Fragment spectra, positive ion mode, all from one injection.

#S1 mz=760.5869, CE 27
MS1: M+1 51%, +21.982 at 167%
184.072 999 C5H15NO4P+
185.076 72
86.096 30
ID: Lipid: PC 34:1 (C42H82NO8P, [M+H]+). Only the total of carbons and double bonds is known. Retention time: 13.7 min.

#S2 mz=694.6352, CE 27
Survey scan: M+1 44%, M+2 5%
397.365 999 C25H49O3+
337.271 771 C21H37O3+
659.593 664 C43H79O4+ (loss of H2O + NH3)
292.298 130 C20H38N+
95.085 112 C7H11+
81.070 95 C6H9+
263.235 80 C18H31O+
109.101 73 C8H13+
339.287 58 C21H39O3+
97.100 55 C7H13+
395.349 51 C25H47O3+
278.282 51 C19H36N+
245.224 43 C18H29+
83.085 43 C6H11+
148.837 42
123.116 40
121.100 38
264.266 37
658.647 33
147.116 30
137.132 30
148.846 29
676.656 29
111.116 28
135.116 26
659.658 25
85.101 24
226.950 23
ID: [M+NH4]+ of DG 18:2_22:0, C43H80O5 (rule-based lipid annotation). Retention time: 13.7 min.

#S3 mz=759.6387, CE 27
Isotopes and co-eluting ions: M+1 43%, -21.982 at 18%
184.072 999 C5H15NO4P+
86.096 31
185.076 28
ID: Lipid SM 38:1;O2 (C43H87N2O6P, [M+H]+); chains and positions are not fixed. Retention time: 13.7 min.

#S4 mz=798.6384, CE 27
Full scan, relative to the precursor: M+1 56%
184.072 999 C5H15NO4P+
86.096 28
ID: Ion C46H89NO7P+, likely [M+H]+ of C46H88NO7P; structure open. Class: Glycerophospholipids. Retention time: 13.7 min.

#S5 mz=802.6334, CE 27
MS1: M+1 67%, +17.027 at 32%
184.072 999 C5H15NO4P+
185.076 30
86.096 28
ID: Level 3: PC 37:1 | C45H88NO8P | [M+H]+. Sum composition; the individual chains are not resolved. Retention time: 13.7 min.

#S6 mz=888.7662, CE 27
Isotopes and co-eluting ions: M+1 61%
575.500 999 C37H67O4+
615.495 832 C39H67O5+
591.495 685 C37H67O5+
589.479 264 C37H65O5+
279.230 263 C18H31O2+
577.516 251 C37H69O4+
95.085 249 C7H11+
573.485 217 C37H65O4+
179.142 192 C12H19O+
81.070 181 C6H9+
277.214 174 C18H29O2+
261.220 156 C18H29O+
109.101 151 C8H13+
135.116 141 C10H15+
601.515 124 C39H69O4+
147.116 121 C11H15+
121.101 120 C9H13+
123.116 101 C9H15+
617.510 89 C39H69O5+
263.235 87 C18H31O+
243.209 87 C18H27+
149.132 84 C11H17+
163.147 81 C12H19+
99.080 76 C6H11O+
107.085 72 C8H11+
165.126 71 C11H17O+
83.085 70 C6H11+
97.101 68 C7H13+
ID: Tentative composition C55H102NO7+. Retention time: 13.7 min.

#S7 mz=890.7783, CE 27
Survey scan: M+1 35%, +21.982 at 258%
575.500 999 C37H67O4+
577.511 900 C37H69O4+
617.505 801 C39H69O5+
593.505 548
576.504 496
95.085 390 C7H11+
616.498 374
599.500 334
592.499 331
591.492 330 C37H67O5+
261.220 322 C18H29O+
81.070 288 C6H9+
109.101 239 C8H13+
573.484 222 C37H65O4+
121.101 185 C9H13+
135.116 179 C10H15+
279.231 164 C18H31O2+
243.209 157 C18H27+
123.116 156 C9H15+
179.142 145 C12H19O+
147.116 143 C11H15+
149.132 132 C11H17+
163.147 131 C12H19+
97.101 131 C7H13+
603.527 131 C39H71O4+
83.085 129 C6H11+
579.523 125
280.234 122
ID: Tentative composition C55H104NO7+. Retention time: 13.7 min.

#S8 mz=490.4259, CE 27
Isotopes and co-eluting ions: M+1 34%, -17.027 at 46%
207.100 999 C12H15O3+
473.396 89
431.386 61 C29H51O2+ (loss of C2H5NO)
165.090 47 C10H13O2+
149.095 33 C10H13O+
111.116 29 C8H15+
97.101 29 C7H13+
195.100 29 C11H15O3+
153.090 25 C9H13O2+
ID: Level 3: C31H52O3 | [M+NH4]+ | alpha-TOCHOPHERYL ACETATE or isomer | C(CCC(C)CCCC(C)CCCC(C)C)C1(C)CCc2c(C)c(OC(C)=O)c(C)c(C)c2O1 Chain, branch and double-bond positions are not determined. Retention time: 13.7 min.

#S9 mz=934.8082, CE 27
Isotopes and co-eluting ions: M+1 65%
635.520 999 C39H71O6+
605.546 834 C39H73O4+
603.531 818 C39H71O4+
339.287 756 C21H39O3+
633.505 605 C39H69O6+
277.214 524 C18H29O2+
341.303 407 C21H41O3+
617.510 364 C39H69O5+
95.085 296 C7H11+
899.765 280 C57H103O7+ (loss of H2O + NH3)
615.494 258
279.230 217 C18H31O2+
81.069 207 C6H9+
121.101 188 C9H13+
295.225 174 C18H31O3+
109.101 174 C8H13+
265.251 172 C18H33O+
351.251 158 C21H35O4+
135.116 149 C10H15+
353.266 146 C21H37O4+
601.516 133 C39H69O4+
123.116 133 C9H15+
97.101 130 C7H13+
149.131 120 C11H17+
619.526 119 C39H71O5+
83.085 112 C6H11+
125.095 112 C8H13O+
189.111 94 C9H17O4+
ID: Tentative composition C57H108NO8+. Retention time: 13.7 min.

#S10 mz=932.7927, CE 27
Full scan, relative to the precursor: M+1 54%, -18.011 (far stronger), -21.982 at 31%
633.505 999 C39H69O6+
293.209 950 C18H29O3+
603.532 822 C39H71O4+
339.287 543 C21H39O3+
605.546 516 C39H73O4+
631.490 511 C39H67O6+
95.085 450 C7H11+
277.215 433 C18H29O2+
275.199 353 C18H27O2+
615.491 339 C39H67O5+
135.116 282 C10H15+
109.101 255 C8H13+
601.518 227 C39H69O4+
632.497 217
81.070 213 C6H9+
351.253 210 C21H35O4+
97.101 205 C7H13+
635.522 193 C39H71O6+
121.101 172 C9H13+
295.226 162 C18H31O3+
83.085 153 C6H11+
897.753 152 C57H101O7+ (loss of H2O + NH3)
265.250 152 C18H33O+
149.132 144 C11H17+
599.501 134 C39H67O4+
337.273 118 C21H37O3+
125.096 115 C8H13O+
613.483 111
ID: Tentative composition C57H106NO8+. Retention time: 13.7 min.

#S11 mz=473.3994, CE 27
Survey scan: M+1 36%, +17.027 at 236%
207.100 999 C12H15O3+
165.090 123 C10H13O2+
431.386 47 C29H51O2+ (loss of C2H2O)
149.095 44 C10H13O+
97.101 43 C7H13+
111.116 38 C8H15+
153.090 36 C9H13O2+
83.085 32 C6H11+
147.080 28 C10H11O+
135.080 22
ID: [M+H]+, C31H52O3, CC(=O)Oc1c(C)c(C)c2c(c1C)CCC(C)(CCCC(C)CCCC(C)CCCC(C)C)O2, alpha-TOCHOPHERYL ACETATE [level 2] Chain isomers are possible. Retention time: 13.8 min.

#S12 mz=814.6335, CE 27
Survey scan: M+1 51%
184.072 999 C5H15NO4P+
197.080 123 C10H13O4+
517.422 70 C33H57O4+
86.096 31
519.438 31
597.484 28
95.085 25
ID: Fragments are those of a phosphatidylcholine. Mass fits PC 38:2, C46H88NO8P, as [M+H]+. Retention time: 13.8 min.

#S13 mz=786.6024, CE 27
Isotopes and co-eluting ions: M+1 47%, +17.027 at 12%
184.072 999 C5H15NO4P+
86.096 29
185.076 22
ID: Ion formula C44H85NO8P+; adduct and structure open. Class: Glycerophospholipids. Retention time: 13.8 min.

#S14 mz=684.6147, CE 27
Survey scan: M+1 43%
467.407 999 C29H55O4+
411.344 721 C25H47O4+
439.375 680 C27H51O4+
383.313 602 C23H43O4+
579.531 240 C37H71O4+
95.085 180 C7H11+
109.101 163 C8H13+
523.469 149 C33H63O4+
495.438 127 C31H59O4+
551.500 125 C35H67O4+
183.173 119 C12H23O+
239.235 88 C16H31O+
81.069 76 C6H9+
97.101 69 C7H13+
83.085 59 C6H11+
123.116 57 C9H15+
85.101 53 C6H13+
211.204 46 C14H27O+
111.116 35
137.132 32
127.111 28
267.266 27
165.163 27
411.312 25
99.080 21
ID: Level 3: TG 38:0 | C41H78O6 | [M+NH4]+. Retention time: 13.8 min.

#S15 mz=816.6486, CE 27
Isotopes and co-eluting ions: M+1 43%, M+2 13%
184.072 999 C5H15NO4P+
86.096 30
ID: Ion C46H91NO8P+, likely [M+H]+ of C46H90NO8P; structure open. Class: Glycerophospholipids. Retention time: 13.8 min.

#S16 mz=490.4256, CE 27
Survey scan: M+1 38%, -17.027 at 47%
207.100 999 C12H15O3+
473.396 91
431.386 60 C29H51O2+ (loss of C2H5NO)
165.090 49 C10H13O2+
111.116 30 C8H15+
149.095 30 C10H13O+
97.101 28 C7H13+
195.100 27 C11H15O3+
153.090 27 C9H13O2+
ID: Level 3: C31H52O3 | [M+NH4]+ | alpha-TOCHOPHERYL ACETATE or isomer | CC(=O)Oc1c(C)c(C)c2c(c1C)CCC(C)(CCCC(C)CCCC(C)CCCC(C)C)O2 Chain isomers are possible. Retention time: 13.8 min.

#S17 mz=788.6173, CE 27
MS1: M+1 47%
184.072 999 C5H15NO4P+
185.076 39
86.096 27
ID: PC 36:1, C44H86NO8P, [M+H]+; phosphatidylcholine by its class-specific fragments. Only the total of carbons and double bonds is known. Retention time: 13.9 min.

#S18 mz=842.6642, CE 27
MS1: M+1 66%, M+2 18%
184.072 999 C5H15NO4P+
86.096 34
ID: Ion C48H93NO8P+, likely [M+H]+ of C48H92NO8P; structure open. Class: Glycerophospholipids. Retention time: 13.9 min.

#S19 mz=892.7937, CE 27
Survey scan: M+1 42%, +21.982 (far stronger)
577.515 999 C37H69O4+
601.516 590
619.518 565
597.484 525
575.500 507 C37H67O4+
579.523 426
578.519 380
618.514 365
593.503 320
95.085 287 C7H11+
595.468 240
592.498 233
81.070 205 C6H9+
109.101 193 C8H13+
121.101 162 C9H13+
261.220 161 C18H29O+
576.504 139
135.116 134 C10H15+
595.517 117
147.116 116 C11H15+
123.116 116 C9H15+
279.230 113 C18H31O2+
263.236 113 C18H31O+
594.513 111
617.509 107
280.234 100
313.272 92 C19H37O3+
83.085 90 C6H11+
ID: Ion formula C55H106NO7+; adduct and structure open. Class: Glycerolipids. Retention time: 13.9 min.

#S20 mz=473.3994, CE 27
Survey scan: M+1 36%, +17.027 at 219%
207.100 999 C12H15O3+
165.090 130 C10H13O2+
431.386 48 C29H51O2+ (loss of C2H2O)
149.095 46 C10H13O+
97.101 41 C7H13+
111.116 38 C8H15+
153.090 33 C9H13O2+
147.080 31 C10H11O+
83.085 30 C6H11+
135.080 27
ID: alpha-TOCHOPHERYL ACETATE, C31H52O3, [M+H]+, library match (level 2). SMILES C(C)(C)CCCC(C)CCCC(C)CCCC1(C)CCc2c(C)c(OC(C)=O)c(C)c(C)c2O1 Chain isomers are possible. Compound class: Prenol lipids. Retention time: 13.9 min.

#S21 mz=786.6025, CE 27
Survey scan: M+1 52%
184.072 999 C5H15NO4P+
86.096 28
ID: Ion formula C44H85NO8P+; adduct and structure open. Retention time: 13.9 min.

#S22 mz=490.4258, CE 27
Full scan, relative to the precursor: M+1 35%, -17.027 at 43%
207.100 999 C12H15O3+
473.396 88
431.386 59 C29H51O2+ (loss of C2H5NO)
165.090 48 C10H13O2+
149.095 30 C10H13O+
111.116 30 C8H15+
97.101 29 C7H13+
195.100 27 C11H15O3+
153.090 23 C9H13O2+
ID: Tentative: alpha-TOCHOPHERYL ACETATE (C31H52O3, [M+NH4]+), CC(=O)Oc1c(C)c(C)c2c(c1C)CCC(C)(CCCC(C)CCCC(C)CCCC(C)C)O2, or a close isomer. Branching and double-bond position are not determined by this spectrum. Retention time: 14.0 min.

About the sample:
Species: Helicoverpa armigera
MS platform: Thermo Fusion Tribrid Orbitrap
Study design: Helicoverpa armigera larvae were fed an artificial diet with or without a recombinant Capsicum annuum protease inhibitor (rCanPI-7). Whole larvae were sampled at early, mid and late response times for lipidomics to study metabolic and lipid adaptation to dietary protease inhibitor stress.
This injection: time: mid response (12-24 h); material: whole larvae; method: positive mode; medium: artificial diet; treatment: artificial diet with rCanPI-7 protease inhibitor
Title: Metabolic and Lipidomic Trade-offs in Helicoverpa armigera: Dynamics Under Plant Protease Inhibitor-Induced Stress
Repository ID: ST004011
